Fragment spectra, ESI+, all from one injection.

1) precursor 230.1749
212.1644 <1000> C12H22NO2+
166.1587 <162> C11H20N+
149.1324 <131> C11H17+
95.0854 <90> C7H11+
83.0856 <84> C6H11+
81.0699 <84> C6H9+
184.1692 <82> C11H22NO+
109.1008 <75> C8H13+
69.0700 <67> C5H9+
67.0543 <66> C5H7+
93.0698 <64> C7H9+
167.1431 <56> C11H19O+
57.0701 <55> C4H9+
71.0491 <43> C4H7O+
Assignment: Ion C12H24NO3+, likely [M+H]+ of C12H23NO3; structure open. Confidence 0.96. tR 4.2 min.
Candidates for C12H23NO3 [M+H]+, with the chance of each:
- 12-amino-12-oxododecanoic acid, NC(=O)CCCCCCCCCCC(=O)O (in silico), p=0.21
- not listed, p=0.79

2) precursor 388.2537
89.0597 <1000> C4H9O2+
133.0859 <640> C6H13O3+
371.2272 <337> C16H35O9+
177.1121 <210> C8H17O4+
87.0441 <43> C4H7O2+
283.1750 <32>
372.2307 <32>
327.2011 <29>
107.0703 <28>
90.0630 <27>
221.1383 <27>
134.0892 <20>
Assignment: Octaethylene glycol, OCCOCCOCCOCCOCCOCCOCCOCCO; C16H34O9, [M+NH4]+. No standard was run. Confidence 0.91. tR 2.7 min.
Candidates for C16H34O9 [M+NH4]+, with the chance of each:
- Octaethylene glycol, OCCOCCOCCOCCOCCOCCOCCOCCO, p=0.91
- not listed, p=0.09

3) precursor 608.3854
89.0597 <1000> C4H9O2+
133.0859 <657> C6H13O3+
177.1121 <247> C8H17O4+
87.0441 <124> C4H7O2+
591.3582 <102>
131.0703 <44>
221.1383 <38> C10H21O5+
107.0702 <30>
175.0965 <29>
608.3852 <28> C26H58NO14+ precursor
283.1754 <26>
134.0895 <22>
130.0861 <21>
Assignment: [M+NH4]+ of C26H54O14. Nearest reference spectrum HO-PEG13-OH, OCCOCCOCCOCCOCCOCCOCCOCCOCCOCCOCCOCCOCCO; the fit is partial, so an isomer is as likely. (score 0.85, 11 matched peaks). tR 3.3 min.

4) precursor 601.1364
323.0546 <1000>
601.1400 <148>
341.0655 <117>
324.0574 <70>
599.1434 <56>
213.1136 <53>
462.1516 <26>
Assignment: Unassigned. tR 2.5 min.

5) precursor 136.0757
91.0542 <1000> C7H7+
136.0757 <509> C8H10NO+ precursor
109.0650 <112> C7H9O+
81.0699 <94> C6H9+
93.0699 <60> C7H9+
95.0854 <53>
118.0651 <51> C8H8N+
92.0575 <50>
107.0854 <39>
108.0810 <36>
79.0541 <31>
67.0544 <30>
107.0730 <29>
119.0492 <28>
Assignment: Ion formula C8H10NO+; adduct and structure open. Confidence 1.00. tR 3.1 min.

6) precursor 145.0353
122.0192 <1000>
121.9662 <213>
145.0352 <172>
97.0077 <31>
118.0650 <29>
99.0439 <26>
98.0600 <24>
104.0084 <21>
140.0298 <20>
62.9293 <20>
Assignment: No confident match or formula. tR 4.0 min.

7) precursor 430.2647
103.0390 <1000> C4H7O3+
385.2064 <807> C16H33O10+
133.0859 <728> C6H13O3+
89.0597 <683> C4H9O2+
87.0440 <501> C4H7O2+
430.2634 <479> C18H40NO10+ precursor
177.1117 <277> C8H17O4+
131.0702 <181> C6H11O3+
147.0647 <176> C6H11O4+
98.9841 <169>
235.1172 <154> C10H19O6+
175.0963 <125> C8H15O4+
386.2098 <109>
339.1989 <65>
Assignment: Ion C18H40NO10+, likely [M+NH4]+ of C18H36O10; structure open. Confidence 0.93. tR 2.7 min.
Candidates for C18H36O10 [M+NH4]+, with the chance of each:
- CCOC(=O)COCCOCCOCCOCCOCCOCCOCCO, p=0.35
- COC(=O)CCOCCOCCOCCOCCOCCOCCOCCO, p=0.13
- not listed, p=0.52

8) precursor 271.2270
95.0855 <1000> C7H11+
81.0699 <821> C6H9+
109.1012 <766> C8H13+
69.0699 <722> C5H9+
271.2275 <681> C16H31O3+ precursor
97.1012 <642> C7H13+
83.0855 <624> C6H11+
217.1950 <470> C16H25+
57.0701 <457> C4H9+
123.1168 <374> C9H15+
111.1168 <347> C8H15+
235.2059 <344> C16H27O+
71.0856 <342> C5H11+
192.9113 <321>
Assignment: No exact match. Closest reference: 8-hydroxy-8-(3-octyloxiran-2-yl)octanoic acid, CCCCCCCCC1OC1C(O)CCCCCCC(=O)O ([M+H-H2O]+ 297.2424), shifted by -26.0157 (-C2H2). Ion formula C16H31O3+. The link is tentative. tR 2.1 min.

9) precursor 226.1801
226.1799 <1000> C13H24NO2+ precursor
180.1745 <522> C12H22N+
163.1480 <269> C12H19+
81.0699 <204> C6H9+
83.0855 <196> C6H11+
95.0855 <155> C7H11+
90.9766 <151>
107.0855 <124> C8H11+
97.1012 <120> C7H13+
121.1011 <114> C9H13+
198.1852 <107> C12H24NO+
181.1586 <104> C12H21O+
69.0699 <78> C5H9+
67.0543 <71> C5H7+
Assignment: Ion formula C13H24NO2+; adduct and structure open. Confidence 1.00. tR 4.5 min.

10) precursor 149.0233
149.0235 <1000> C8H5O3+ precursor
105.0335 <231> C7H5O+
121.0284 <133> C7H5O2+
140.0298 <63>
93.0700 <38>
105.0699 <30>
131.0492 <30>
130.0863 <30>
138.0344 <27>
116.9662 <19>
107.0858 <19>
69.9322 <19>
132.1021 <19>
106.0370 <16>
Assignment: Ion formula C8H5O3+; adduct and structure open. May be an in-source fragment. Confidence 0.99. tR 4.0 min.

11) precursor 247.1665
124.0869 <1000> C6H10N3+
247.1676 <80> C12H19N6+ precursor
88.0757 <69>
106.0863 <58>
228.2317 <53>
224.9275 <52>
148.0869 <33>
57.0701 <27>
165.1132 <26>
125.0905 <24>
70.0652 <23>
206.1401 <22>
Assignment: Ion formula C12H19N6+; adduct and structure open. Confidence 0.97. tR 4.5 min.

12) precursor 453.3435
453.3434 <1000> C24H45N4O4+ precursor
435.3328 <261> C24H43N4O3+
209.1648 <247> C12H21N2O+
210.1490 <222> C12H20NO2+
100.1121 <217> C6H14N+
336.2277 <82> C18H30N3O3+
226.1913 <82> C12H24N3O+
326.2801 <54> C18H36N3O2+
436.3356 <46>
182.1540 <46> C11H20NO+
413.2655 <30>
139.0865 <24> C7H11N2O+
211.1522 <22>
128.0705 <21> C6H10NO2+
Assignment: Ion formula C24H45N4O4+; adduct and structure open. Confidence 1.00. tR 3.3 min.

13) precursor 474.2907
103.0389 <1000> C4H7O3+
133.0859 <725> C6H13O3+
89.0597 <677> C4H9O2+
429.2331 <542> C18H37O11+
474.2897 <480> C20H44NO11+ precursor
87.0439 <299> C4H7O2+
177.1119 <254> C8H17O4+
147.0650 <205> C6H11O4+
235.1176 <155> C10H19O6+
131.0705 <130> C6H11O3+
191.0916 <125> C8H15O5+
175.0962 <95> C8H15O4+
207.1236 <45> C9H19O5+
221.1382 <43> C10H21O5+
Assignment: Ion C20H44NO11+, likely [M+NH4]+ of C20H40O11; structure open. Confidence 0.97. tR 2.9 min.
Candidates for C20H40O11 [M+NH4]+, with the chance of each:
- CCOC(=O)COCCOCCOCCOCCOCCOCCOCCOCCO (in silico), p=0.19
- not listed, p=0.81

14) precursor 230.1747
95.0855 <1000> C7H11+
81.0700 <859> C6H9+
109.1012 <715> C8H13+
57.0702 <683> C4H9+
83.0856 <585> C6H11+
175.1481 <440>
69.0700 <434> C5H9+
97.1015 <357> C7H13+
71.0857 <356> C5H11+
206.9357 <356>
85.0650 <337> C5H9O+
146.9615 <318>
60.0810 <308>
67.0543 <305> C5H7+
Assignment: Ion formula C12H24NO3+; adduct and structure open. Confidence 0.99. tR 1.9 min.

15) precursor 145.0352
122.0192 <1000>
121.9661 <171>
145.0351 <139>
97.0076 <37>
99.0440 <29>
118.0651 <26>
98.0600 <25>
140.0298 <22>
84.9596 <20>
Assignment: Not annotated. tR 3.6 min.

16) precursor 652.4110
89.0597 <1000> C4H9O2+
133.0859 <655> C6H13O3+
177.1121 <217> C8H17O4+
87.0441 <143> C4H7O2+
635.3839 <81>
131.0703 <45> C6H11O3+
221.1383 <39> C10H21O5+
107.0703 <27>
652.4107 <27> C28H62NO15+ precursor
175.0966 <24> C8H15O4+
130.0861 <20>
90.0631 <20>
Assignment: [M+NH4]+ of C28H58O15. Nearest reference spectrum HO-PEG14-OH, OCCOCCOCCOCCOCCOCCOCCOCCOCCOCCOCCOCCOCCOCCO; the fit is partial, so an isomer is as likely. tR 3.4 min.

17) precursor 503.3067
89.0596 <1000> C4H9O2+
133.0857 <599> C6H13O3+
177.1115 <157> C8H17O4+
87.0440 <40> C4H7O2+
299.0620 <31>
214.2017 <25>
204.9288 <24>
118.9885 <21>
61.9158 <20>
Assignment: undecaethylene glycol, OCCOCCOCCOCCOCCOCCOCCOCCOCCOCCOCCO; C22H46O12, [M+H]+. No standard was run. Confidence 0.94. tR 3.2 min.
Candidates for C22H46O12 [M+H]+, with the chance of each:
- undecaethylene glycol, OCCOCCOCCOCCOCCOCCOCCOCCOCCOCCOCCO, p=0.94
- not listed, p=0.06

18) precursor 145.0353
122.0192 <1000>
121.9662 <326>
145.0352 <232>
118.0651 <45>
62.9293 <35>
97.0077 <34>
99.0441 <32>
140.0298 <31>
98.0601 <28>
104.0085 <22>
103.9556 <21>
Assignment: Unknown. tR 4.7 min.

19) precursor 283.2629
57.0702 <1000> C4H9+
89.0597 <942>
71.0856 <924> C5H11+
95.0855 <914> C7H11+
83.0855 <847> C6H11+
69.0699 <827> C5H9+
81.0699 <746> C6H9+
97.1012 <711> C7H13+
135.1168 <592> C10H15+
109.1012 <588> C8H13+
121.1012 <573> C9H13+
247.2418 <557> C18H31+
85.1012 <538> C6H13+
149.1325 <530> C11H17+
Assignment: Ion formula C18H35O2+; adduct and structure open. Likely class: Fatty Acyls. Confidence 1.00. tR 4.2 min.

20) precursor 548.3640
89.0597 <1000> C4H9O2+
133.0859 <795> C6H13O3+
103.0391 <368> C4H7O3+
177.1122 <272> C8H17O4+
503.3064 <229> C22H47O12+
548.3669 <152> C24H54NO12+ precursor
87.0441 <115> C4H7O2+
147.0650 <77> C6H11O4+
131.0701 <44> C6H11O3+
369.0822 <36>
504.3103 <36>
221.1389 <27>
205.0722 <24>
512.6097 <21>
Assignment: Ion C24H54NO12+, likely [M+NH4]+ of C24H50O12; structure open. Confidence 0.94. tR 3.1 min.

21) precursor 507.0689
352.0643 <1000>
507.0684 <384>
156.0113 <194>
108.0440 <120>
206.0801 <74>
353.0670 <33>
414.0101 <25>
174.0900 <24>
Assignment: No confident match or formula. tR 3.5 min.

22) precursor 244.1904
226.1800 <1000> C13H24NO2+
180.1746 <209> C12H22N+
163.1480 <115> C12H19+
222.0598 <107>
81.0699 <68> C6H9+
227.1833 <63>
83.0855 <63> C6H11+
56.9650 <60>
95.0855 <59> C7H11+
181.1585 <52> C12H21O+
198.1851 <48> C12H24NO+
97.1012 <45> C7H13+
208.0442 <44>
107.0854 <42> C8H11+
Assignment: Ion C13H26NO3+, likely [M+H]+ of C13H25NO3; structure open. Confidence 0.97. tR 4.5 min.
Candidates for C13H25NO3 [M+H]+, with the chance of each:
- 13-amino-13-oxotridecanoic acid, NC(=O)CCCCCCCCCCCC(=O)O (in silico), p=0.21
- not listed, p=0.79

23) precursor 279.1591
149.0233 <1000> C8H5O3+
57.0702 <144> C4H9+
204.0436 <94>
256.9085 <56>
150.0266 <52>
156.0112 <51>
262.1437 <48>
124.0868 <44>
274.9185 <42>
200.9187 <42>
228.9132 <41>
167.0338 <40>
218.9297 <31>
233.1330 <24>
Assignment: Ion C16H23O4+, likely [M+H]+ of C16H22O4; structure open. Confidence 0.94. tR 1.6 min.
Candidates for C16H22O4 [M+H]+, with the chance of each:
- Dibutyl phthalate, CCCCOC(=O)c1ccccc1C(=O)OCCCC, p=0.30
- Diisobutyl phthalate, CC(C)COC(=O)c1ccccc1C(=O)OCC(C)C, p=0.06
- not listed, p=0.64

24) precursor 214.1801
95.0855 <1000> C7H11+
161.1324 <540> C12H17+
149.9404 <516>
81.0699 <480> C6H9+
88.0757 <448>
179.1430 <331> C12H19O+
109.1012 <309> C8H13+
83.0855 <263> C6H11+
67.0544 <223> C5H7+
69.0699 <205> C5H9+
85.0647 <203> C5H9O+
119.0855 <159> C9H11+
214.1805 <157> C12H24NO2+ precursor
133.1013 <147> C10H13+
Assignment: Ion formula C12H24NO2+; adduct and structure open. Confidence 1.00. tR 4.4 min.

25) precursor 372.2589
327.2010 <1000> C14H31O8+
133.0859 <836> C6H13O3+
89.0596 <834> C4H9O2+
177.1122 <285> C8H17O4+
372.2591 <208> C16H38NO8+ precursor
328.2053 <94>
91.0573 <59>
239.1483 <59> C10H23O6+
221.1380 <46>
103.0391 <42> C4H7O3+
283.1765 <39>
134.0889 <29>
147.0654 <26>
107.0701 <21>
Assignment: Ion C16H38NO8+, likely [M+NH4]+ of C16H34O8; structure open. Confidence 0.94. tR 2.4 min.
Candidates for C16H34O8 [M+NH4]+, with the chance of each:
- CCOCCOCCOCCOCCOCCOCCOCCO, p=0.20
- not listed, p=0.80

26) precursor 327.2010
89.0597 <1000> C4H9O2+
133.0860 <560> C6H13O3+
327.2021 <118> C14H31O8+ precursor
177.1121 <114> C8H17O4+
98.9842 <61>
107.0701 <44> C4H11O3+
283.1751 <44> C12H27O7+
87.0442 <27>
57.0703 <25>
239.1492 <25>
304.8996 <25>
90.0632 <22>
Assignment: Ion formula C14H31O8+; adduct and structure open. Likely class: Organooxygen compounds. Confidence 1.00. May be an in-source fragment of scan 25. tR 2.4 min.

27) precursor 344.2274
89.0596 <1000> C4H9O2+
133.0859 <758> C6H13O3+
327.2006 <561> C14H31O8+
177.1122 <224> C8H17O4+
309.8546 <127>
58.0654 <119>
87.0440 <88> C4H7O2+
321.8568 <42>
57.0702 <40> C4H9+
293.0356 <39>
239.1495 <35>
69.0700 <31>
321.0308 <31>
71.0858 <30>
Assignment: heptaethylene glycol, OCCOCCOCCOCCOCCOCCOCCO; C14H30O8, [M+NH4]+. No standard was run. Confidence 0.94. tR 2.4 min.
Candidates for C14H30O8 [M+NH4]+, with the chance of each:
- heptaethylene glycol, OCCOCCOCCOCCOCCOCCOCCO, p=0.94
- not listed, p=0.06

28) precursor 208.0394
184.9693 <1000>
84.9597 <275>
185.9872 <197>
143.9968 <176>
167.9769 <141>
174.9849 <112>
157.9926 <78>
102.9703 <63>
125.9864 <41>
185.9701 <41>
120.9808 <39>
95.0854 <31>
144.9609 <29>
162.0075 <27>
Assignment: Unassigned. tR 2.2 min.

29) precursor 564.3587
89.0596 <1000> C4H9O2+
133.0859 <673> C6H13O3+
177.1120 <227> C8H17O4+
547.3323 <139> C24H51O13+
87.0440 <103> C4H7O2+
221.1382 <39> C10H21O5+
131.0702 <39> C6H11O3+
107.0702 <31>
175.0963 <26> C8H15O4+
283.1749 <25>
564.3577 <24> C24H54NO13+ precursor
90.0630 <22>
548.3361 <21>
134.0893 <21>
Assignment: Level 2: dodecaethylene glycol | C24H50O13 | [M+NH4]+ | O(CCOCCOCCOCCOCCO)CCOCCOCCOCCOCCOCCOCCO. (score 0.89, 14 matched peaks). tR 3.2 min.

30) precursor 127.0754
81.0699 <1000> C6H9+
127.0746 <471> C7H11O2+ precursor
82.0651 <381>
109.0284 <324>
109.0648 <324> C7H9O+
71.0491 <272> C4H7O+
100.0757 <255>
109.1012 <250>
85.0284 <240> C4H5O2+
84.9597 <216>
85.0648 <215> C5H9O+
99.0804 <179> C6H11O+
57.0338 <151> C3H5O+
81.0335 <142> C5H5O+
Assignment: Ion formula C7H11O2+; adduct and structure open. Confidence 1.00. tR 2.5 min.
Candidates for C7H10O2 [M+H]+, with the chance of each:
- CC1CC(C)C(=O)C1=O, p=0.21
- 3,4-Dimethyl-1,2-cyclopentanedione, CC1CC(=O)C(=O)C1C, p=0.09
- 3-Methyl-1,2-cyclohexanedione, CC1CCCC(=O)C1=O, p=0.06
- 1-methyl-7-oxabicyclo[4.1.0]heptan-2-one, CC12OC1CCCC2=O, p=0.06
- not listed, p=0.58

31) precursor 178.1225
178.1225 <1000> C11H16NO+ precursor
119.0491 <301> C8H7O+
58.0654 <116> C3H8N+
155.9749 <96>
88.0215 <75>
131.9741 <67>
73.0285 <64>
91.0542 <62> C7H7+
149.9845 <44>
155.0294 <40>
95.0856 <30> C7H11+
133.1011 <30> C10H13+
125.0188 <29>
81.0698 <27> C6H9+
Assignment: Ion formula C11H16NO+; adduct and structure open. Confidence 0.99. tR 2.0 min.
Candidates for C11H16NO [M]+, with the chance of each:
- (2-formylphenyl)methyl-trimethylazanium, C[N+](C)(C)Cc1ccccc1C=O, p=0.30
- (3-formylphenyl)methyl-trimethylazanium, C[N+](C)(C)Cc1cccc(C=O)c1, p=0.27
- trimethyl(phenacyl)azanium, C[N+](C)(C)CC(=O)c1ccccc1, p=0.10
- (4-formylphenyl)methyl-trimethylazanium, C[N+](C)(C)Cc1ccc(C=O)cc1, p=0.08
- not listed, p=0.25

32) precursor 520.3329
89.0596 <1000> C4H9O2+
133.0859 <687> C6H13O3+
177.1121 <223> C8H17O4+
503.3061 <188> C22H47O12+
87.0440 <85> C4H7O2+
221.1382 <45> C10H21O5+
131.0702 <39> C6H11O3+
107.0702 <29>
283.1751 <26>
504.3085 <24>
134.0893 <23>
520.3344 <22> C22H50NO12+ precursor
175.0967 <20> C8H15O4+
Assignment: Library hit: undecaethylene glycol; C22H46O12; [M+NH4]+; OCCOCCOCCOCCOCCOCCOCCOCCOCCOCCOCCO. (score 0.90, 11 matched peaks). tR 3.1 min.

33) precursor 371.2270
89.0597 <1000> C4H9O2+
133.0859 <567> C6H13O3+
177.1121 <152> C8H17O4+
371.2278 <91> C16H35O9+ precursor
107.0703 <43> C4H11O3+
87.0441 <40>
91.0573 <32>
327.2003 <27>
147.0653 <25>
90.0630 <21>
Assignment: Octaethylene glycol, OCCOCCOCCOCCOCCOCCOCCOCCO; C16H34O9, [M+H]+. No standard was run. Confidence 0.92. tR 2.7 min.
Candidates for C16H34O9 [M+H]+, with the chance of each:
- Octaethylene glycol, OCCOCCOCCOCCOCCOCCOCCOCCO, p=0.92
- not listed, p=0.08

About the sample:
Mass spectrometer: Q Exactive
Method: C18 positive ESI Q Exactive Plus
Run type: standard
Data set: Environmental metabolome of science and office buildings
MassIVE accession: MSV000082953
